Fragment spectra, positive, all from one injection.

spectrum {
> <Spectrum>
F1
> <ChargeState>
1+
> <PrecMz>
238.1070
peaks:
• 238.1069   52 <precursor>
• 221.0998   8
• 220.0963   100 <C12H14NO3+>
• 193.1053   5
• 192.1015   80 <C11H14NO2+>
• 163.0748   17 <C10H11O2+>
• 108.0441   69 <C6H6NO+>
• 105.0332   24 <C7H5O+>
• 59.0491   8 <C3H7O+>
}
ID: Likely formula C12H15NO4 ([M+H]+, ion C12H16NO4+). Confidence 0.97. It comes off at 4.4 min.
Structure candidates for C12H15NO4 [M+H]+, most likely first: CC1OC(=O)C(n2c(C=O)ccc2CO)C1C: 31%; CC1OC(=O)Cn2c(C=O)ccc2C(O)C1C: 21%; 4-(4-hydroxyanilino)-2,2-dimethyl-4-oxobutanoic acid, CC(C)(CC(=O)Nc1ccc(O)cc1)C(=O)O: 3%; something else: 45%

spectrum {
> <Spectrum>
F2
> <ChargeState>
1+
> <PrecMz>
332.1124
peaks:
• 332.1130   5 <precursor>
• 288.0863   5 <C15H14NO5+>
• 286.1075   6 <C16H16NO4+>
• 269.0809   12 <C16H13O4+>
• 251.0707   7 <C16H11O3+>
• 209.0633   8
• 208.0602   100 <C10H10NO4+>
• 162.0549   13 <C9H8NO2+>
• 149.0593   11 <C9H9O2+>
• 123.0439   7 <C7H7O2+>
• 98.9841   4
}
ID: Likely formula C17H17NO6 ([M+H]+, ion C17H18NO6+). Confidence 0.99. It comes off at 4.4 min.
Structure candidates for C17H17NO6 [M+H]+, most likely first: O=C(O)C1(Cc2ccc(O)c(O)c2)NCCc2cc(O)c(O)cc21: 16%; O=C(O)C1Cc2cc(O)c(O)cc2C(Cc2ccc(O)c(O)c2)N1 (in silico): 16%; something else: 68%

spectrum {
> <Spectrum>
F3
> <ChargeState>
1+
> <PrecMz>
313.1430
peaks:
• 268.0965   6
• 149.0231   47 <C8H5O3+>
• 123.0439   7 <C7H7O2+>
• 91.0541   100 <C7H7+>
}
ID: [M+H]+ of C19H20O4: Benzyl butyl phthalate, CCCCOC(=O)c1ccccc1C(=O)OCc1ccccc1, or an isomer much like it. Class: Benzene and substituted derivatives. Confidence 0.93. It comes off at 4.4 min.
Structure candidates for C19H20O4 [M+H]+, most likely first: Benzyl butyl phthalate, CCCCOC(=O)c1ccccc1C(=O)OCc1ccccc1: 93%; something else: 7%

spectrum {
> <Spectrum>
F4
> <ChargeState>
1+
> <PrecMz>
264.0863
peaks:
• 264.0866   79 <precursor>
• 250.1940   4
• 246.0760   55 <C13H12NO4+>
• 236.0925   25 <C12H14NO4+>
• 219.0847   9
• 218.1173   6
• 218.0809   100 <C12H12NO3+>
• 177.0910   8 <C11H13O2+>
• 123.0444   8 <C7H7O2+>
}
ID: Likely formula C13H13NO5 ([M+H]+, ion C13H14NO5+). Confidence 0.88. It comes off at 4.5 min.

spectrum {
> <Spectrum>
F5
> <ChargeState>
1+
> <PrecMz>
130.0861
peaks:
• 130.0861   70 <precursor>
• 127.9792   6
• 113.9635   35
• 113.0231   5
• 111.9682   5
• 111.0802   6
• 103.0541   6
• 89.0596   13 <C4H9O2+>
• 88.1117   10
• 88.0755   18 <C4H10NO+>
• 85.0838   5
• 84.0807   100 <C5H10N+>
• 84.0444   17 <C4H6NO+>
• 83.0853   8
• 75.0260   55
• 73.0647   28 <C4H9O+>
• 71.0491   16 <C4H7O+>
• 70.9416   8
• 69.0699   15 <C5H9+>
• 67.0541   9 <C5H7+>
• 55.0544   11 <C4H7+>
}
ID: Likely formula C6H11NO2 ([M+H]+, ion C6H12NO2+). Confidence 0.97. It comes off at 4.5 min.

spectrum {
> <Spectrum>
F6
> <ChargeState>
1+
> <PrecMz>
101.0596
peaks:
• 101.0596   47 <precursor>
• 85.0281   4 <C4H5O2+>
• 83.0854   22
• 83.0490   100 <C5H7O+>
• 79.0176   10
• 74.0962   30
• 74.0599   18
• 70.0126   35
• 61.0285   6 <C2H5O2+>
• 61.0074   29
• 60.0445   6
• 59.0604   10
• 59.0493   38 <C3H7O+>
• 58.0653   9
• 56.9650   81
• 55.0545   91 <C4H7+>
• 53.0388   6 <C4H5+>
}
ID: Likely formula C5H8O2 ([M+H]+, ion C5H9O2+). Confidence 0.97. It comes off at 4.5 min.
Structure candidates for C5H8O2 [M+H]+, most likely first: Acetylacetone, CC(=O)CC(C)=O: 25%; 4-Oxopentanal, CC(=O)CCC=O: 11%; Glutaraldehyde, O=CCCCC=O: 7%; 5-valerolactone, O=C1CCCCO1: 6%; something else: 51%

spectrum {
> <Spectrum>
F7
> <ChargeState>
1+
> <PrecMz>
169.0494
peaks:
• 169.0492   70 <precursor>
• 154.0259   10
• 151.1117   8
• 151.0391   10 <C8H7O3+>
• 142.0577   5
• 141.0544   100 <C7H9O3+>
• 133.1009   21
• 128.9505   21
• 126.0309   14 <C6H6O3+•>
• 123.1164   15
• 111.0439   6 <C6H7O2+>
• 109.1009   11
• 109.0646   6
• 109.0283   35 <C6H5O2+>
• 107.9595   10
• 107.0853   29
• 96.9608   10
• 95.0852   6
• 93.0697   33
• 91.0538   6 <C7H7+>
• 81.0697   11 <C6H9+>
• 81.0332   6 <C5H5O+>
}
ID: Likely formula C8H8O4 ([M+H]+, ion C8H9O4+). Confidence 0.99. It comes off at 4.5 min.
Structure candidates for C8H8O4 [M+H]+, most likely first: 2,6-Dimethoxyquinone, COC1=CC(=O)C=C(OC)C1=O: 16%; 2,5-Dimethoxy-1,4-benzoquinone, COC1=CC(=O)C(OC)=CC1=O: 10%; 4,5-dimethoxycyclohexa-3,5-diene-1,2-dione, COC1=CC(=O)C(=O)C=C1OC: 4%; 3,5-dimethoxycyclohexa-3,5-diene-1,2-dione, COC1=CC(=O)C(=O)C(OC)=C1: 4%; something else: 66%

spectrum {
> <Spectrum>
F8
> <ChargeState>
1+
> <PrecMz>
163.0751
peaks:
• 163.0751   14 <precursor>
• 146.0682   9
• 145.0646   100 <C10H9O+>
• 121.0647   8 <C8H9O+>
• 117.0697   11 <C9H9+>
• 105.0334   14 <C7H5O+>
• 89.0595   8
• 84.9596   7
• 57.0701   4
}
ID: Ion formula C10H11O2+; adduct and structure open. Confidence 1.00. It comes off at 4.5 min.

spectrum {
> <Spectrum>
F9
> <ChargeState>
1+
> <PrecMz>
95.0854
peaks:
• 95.0855   84 <precursor>
• 93.0699   6
• 87.9023   4
• 82.0139   6
• 77.0386   11
• 77.0230   6
• 77.0052   10
• 72.9371   6
• 68.0495   10
• 67.0543   100 <C5H7+>
• 66.0046   4
• 62.9899   5
• 55.0544   6 <C4H7+>
}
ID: Ion formula C7H11+; adduct and structure open. Confidence 1.00. It comes off at 4.5 min.

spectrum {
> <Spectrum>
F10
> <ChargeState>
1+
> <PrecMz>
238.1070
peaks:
• 238.1071   58 <precursor>
• 221.0999   5
• 220.0965   100 <C12H14NO3+>
• 193.1053   5
• 192.1017   81 <C11H14NO2+>
• 163.0752   38 <C10H11O2+>
• 108.0442   68 <C6H6NO+>
• 105.0334   28 <C7H5O+>
• 59.0492   14 <C3H7O+>
}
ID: Likely formula C12H15NO4 ([M+H]+, ion C12H16NO4+). Confidence 0.97. It comes off at 4.5 min.
Structure candidates for C12H15NO4 [M+H]+, most likely first: CC1OC(=O)C(n2c(C=O)ccc2CO)C1C: 26%; CC1OC(=O)Cn2c(C=O)ccc2C(O)C1C: 23%; 4-(4-hydroxyanilino)-2,2-dimethyl-4-oxobutanoic acid, CC(C)(CC(=O)Nc1ccc(O)cc1)C(=O)O: 4%; 6-(4-hydroxyanilino)-6-oxohexanoic acid, O=C(O)CCCCC(=O)Nc1ccc(O)cc1: 3%; something else: 44%

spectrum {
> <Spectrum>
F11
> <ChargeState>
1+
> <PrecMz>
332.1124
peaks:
• 332.1121   7 <precursor>
• 288.0866   5 <C15H14NO5+>
• 286.1069   6 <C16H16NO4+>
• 269.0808   13 <C16H13O4+>
• 251.0702   5 <C16H11O3+>
• 209.0641   9
• 208.0601   100 <C10H10NO4+>
• 205.9894   8
• 162.0550   13 <C9H8NO2+>
• 149.0598   10 <C9H9O2+>
• 137.0598   5 <C8H9O2+>
• 123.0440   6 <C7H7O2+>
• 98.9840   5
}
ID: Likely formula C17H17NO6 ([M+H]+, ion C17H18NO6+). Confidence 0.99. It comes off at 4.6 min.
Structure candidates for C17H17NO6 [M+H]+, most likely first: O=C(O)C1(Cc2ccc(O)c(O)c2)NCCc2cc(O)c(O)cc21: 16%; O=C(O)C1Cc2cc(O)c(O)cc2C(Cc2ccc(O)c(O)c2)N1 (in silico): 16%; something else: 68%

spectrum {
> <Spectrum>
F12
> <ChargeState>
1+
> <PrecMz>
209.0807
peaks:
• 209.0796   38 <precursor>
• 191.0702   34 <C11H11O3+>
• 181.0858   6 <C10H13O3+>
• 177.0544   100 <C10H9O3+>
• 164.0708   20
• 162.0550   22
• 149.1328   6
• 149.0595   67 <C9H9O2+>
• 145.0487   5 <C6H9O4+>
• 145.0283   25 <C9H5O2+>
• 131.0490   25 <C9H7O+>
• 121.0647   95 <C8H9O+>
• 103.0542   18 <C8H7+>
• 101.0596   15 <C5H9O2+>
• 93.0698   23 <C7H9+>
• 91.0540   9 <C7H7+>
• 84.9595   41
• 74.0961   6
• 73.0648   8 <C4H9O+>
• 71.0489   5 <C4H7O+>
• 59.0493   91 <C3H7O+>
• 55.0180   19 <C3H3O+>
}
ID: Ion formula C11H13O4+; adduct and structure open. Confidence 1.00. It comes off at 4.6 min.

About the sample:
The study covers: Bacteria, Fungi
Instrument: Q Exactive Plus
Method: reverse phase LC-MS/MS, Q Exactive Plus
Extract: 50% methanol soak
Material: wood shavings extract
Title: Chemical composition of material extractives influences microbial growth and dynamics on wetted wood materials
